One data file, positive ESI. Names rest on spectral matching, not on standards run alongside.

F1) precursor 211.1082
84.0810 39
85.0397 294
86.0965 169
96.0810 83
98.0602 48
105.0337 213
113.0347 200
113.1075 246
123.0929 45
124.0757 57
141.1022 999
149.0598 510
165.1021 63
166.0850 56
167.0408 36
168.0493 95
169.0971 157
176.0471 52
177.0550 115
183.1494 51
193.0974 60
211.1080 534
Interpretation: The ion is C10H15N2O3+. Class: Carboxylic acids and derivatives. Retention 82 s.
Annotated peaks: 85.0397 C3H5N2O+; 86.0965 C5H12N+; 96.0810 C6H10N+; 98.0602 C5H8NO+; 105.0337 C7H5O+; 113.0347 C4H5N2O2+; 113.1075 C6H13N2+; 124.0757 C7H10NO+; 141.1022 C7H13N2O+; 149.0598 C9H9O2+; 165.1021 C9H13N2O+; 169.0971 C8H13N2O2+; 193.0974 C10H13N2O2+; 211.1080 C10H15N2O3+ (precursor)

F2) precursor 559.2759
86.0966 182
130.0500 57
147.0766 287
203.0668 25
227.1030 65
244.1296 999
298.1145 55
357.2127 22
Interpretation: The ion is C23H39N6O10+. Class: Polypeptides. Retention 82 s.
Annotated peaks: 86.0966 C5H12N+; 130.0500 C5H8NO3+; 147.0766 C5H11N2O3+; 244.1296 C10H18N3O4+

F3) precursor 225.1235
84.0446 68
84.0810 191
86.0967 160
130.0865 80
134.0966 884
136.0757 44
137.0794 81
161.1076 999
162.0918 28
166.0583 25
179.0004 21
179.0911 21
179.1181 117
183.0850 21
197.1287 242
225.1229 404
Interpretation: The ion is C11H17N2O3+. Class: Carboxylic acids and derivatives. Retention 83 s.
Annotated peaks: 84.0446 C4H6NO+; 84.0810 C5H10N+; 86.0967 C5H12N+; 130.0865 C6H12NO2+; 134.0966 C9H12N+; 136.0757 C8H10NO+; 161.1076 C10H13N2+; 179.1181 C10H15N2O+; 197.1287 C10H17N2O2+; 225.1229 C11H17N2O3+ (precursor)

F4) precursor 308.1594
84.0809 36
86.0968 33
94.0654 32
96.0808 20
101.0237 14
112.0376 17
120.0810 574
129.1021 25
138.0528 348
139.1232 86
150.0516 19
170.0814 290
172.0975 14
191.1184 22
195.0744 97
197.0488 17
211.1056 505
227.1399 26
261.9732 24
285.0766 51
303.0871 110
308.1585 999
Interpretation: Likely formula C13H23N3O4 ([M+Na]+, ion C13H23N3NaO4+). Retention 84 s.
Annotated peaks: 84.0809 C5H10N+; 86.0968 C5H12N+; 94.0654 C6H8N+; 120.0810 C8H10N+; 129.1021 C6H13N2O+; 138.0528 C5H9NNaO2+; 139.1232 C8H15N2+; 170.0814 C8H12NO3+; 195.0744 C7H12N2NaO3+; 211.1056 C8H16N2NaO3+; 227.1399 C11H19N2O3+; 308.1585 C13H23N3NaO4+ (precursor)

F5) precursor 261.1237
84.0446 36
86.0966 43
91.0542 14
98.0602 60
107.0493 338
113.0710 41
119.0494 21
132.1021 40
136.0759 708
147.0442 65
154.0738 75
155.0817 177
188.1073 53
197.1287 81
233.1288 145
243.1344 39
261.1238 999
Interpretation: Level 3: C14H16N2O3 | [M+H]+ | cyclo(tyrosyl-prolyl) or isomer | O=C1C(Cc2ccc(O)cc2)N=C(O)C2CCCN12. Retention 84 s.
Annotated peaks: 98.0602 C5H8NO+; 107.0493 C7H7O+; 113.0710 C5H9N2O+; 119.0494 C8H7O+; 136.0759 C8H10NO+; 147.0442 C9H7O2+; 154.0738 C7H10N2O2+•; 155.0817 C7H11N2O2+; 188.1073 C12H14NO+; 233.1288 C13H17N2O2+; 261.1238 C14H17N2O3+ (precursor)

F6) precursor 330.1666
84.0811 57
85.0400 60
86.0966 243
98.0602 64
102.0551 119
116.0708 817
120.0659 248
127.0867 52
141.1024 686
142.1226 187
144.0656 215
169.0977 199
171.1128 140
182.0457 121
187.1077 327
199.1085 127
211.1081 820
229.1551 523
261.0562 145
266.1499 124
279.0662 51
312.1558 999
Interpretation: Likely formula C14H23N3O6 ([M+H]+, ion C14H24N3O6+). Retention 86 s.
Annotated peaks: 84.0811 C5H10N+; 85.0400 C3H5N2O+; 86.0966 C5H12N+; 98.0602 C5H8NO+; 102.0551 C4H8NO2+; 116.0708 C5H10NO2+; 120.0659 C4H10NO3+; 127.0867 C6H11N2O+; 141.1024 C7H13N2O+; 142.1226 C8H16NO+; 144.0656 C6H10NO3+; 169.0977 C8H13N2O2+; 171.1128 C8H15N2O2+; 182.0457 C8H8NO4+; 187.1077 C8H15N2O3+; 199.1085 C9H15N2O3+; 211.1081 C10H15N2O3+; 229.1551 C11H21N2O3+; 266.1499 C13H20N3O3+; 312.1558 C14H22N3O5+

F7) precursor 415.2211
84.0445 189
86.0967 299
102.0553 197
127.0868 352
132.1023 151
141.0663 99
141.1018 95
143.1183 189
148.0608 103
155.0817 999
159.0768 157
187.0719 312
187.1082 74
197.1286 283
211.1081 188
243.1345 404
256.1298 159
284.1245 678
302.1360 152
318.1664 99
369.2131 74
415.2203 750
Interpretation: Likely formula C18H30N4O7 ([M+H]+, ion C18H31N4O7+). Class: Polypeptides. Retention 89 s.
Ranked candidates for C18H30N4O7 [M+H]+: 6% CC(C)CC(NC(=O)C(CCC(=O)O)NC(=O)CNC(=O)C1CCCN1)C(=O)O (in silico); 5% CCC(C)C(NC(=O)C(CCC(=O)O)NC(=O)CNC(=O)C1CCCN1)C(=O)O (in silico); 89% other
Annotated peaks: 84.0445 C4H6NO+; 86.0967 C5H12N+; 102.0553 C4H8NO2+; 127.0868 C6H11N2O+; 132.1023 C6H14NO2+; 141.0663 C6H9N2O2+; 141.1018 C7H13N2O+; 143.1183 C7H15N2O+; 148.0608 C5H10NO4+; 155.0817 C7H11N2O2+; 159.0768 C6H11N2O3+; 187.0719 C7H11N2O4+; 187.1082 C8H15N2O3+; 197.1286 C10H17N2O2+; 211.1081 C10H15N2O3+; 243.1345 C11H19N2O4+; 256.1298 C11H18N3O4+; 284.1245 C12H18N3O5+; 302.1360 C12H20N3O6+; 318.1664 C13H24N3O6+; 369.2131 C17H29N4O5+; 415.2203 C18H31N4O7+ (precursor)

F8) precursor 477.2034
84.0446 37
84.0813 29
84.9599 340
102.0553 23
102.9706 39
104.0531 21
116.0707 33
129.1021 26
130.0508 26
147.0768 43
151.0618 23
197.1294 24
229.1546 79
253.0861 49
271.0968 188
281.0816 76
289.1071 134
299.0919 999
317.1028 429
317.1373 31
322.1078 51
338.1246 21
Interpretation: No confident match or formula. Retention 91 s.

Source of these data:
Organism: Bacillus subtilis
Instrument: Q Exactive
Study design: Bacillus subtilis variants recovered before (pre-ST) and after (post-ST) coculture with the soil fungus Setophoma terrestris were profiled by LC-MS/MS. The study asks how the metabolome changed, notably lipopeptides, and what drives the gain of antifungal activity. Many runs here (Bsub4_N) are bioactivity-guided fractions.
Title: Bacillus-Fungus interaction IV
Keywords: metabolomics, microbial ecology, chemical ecology
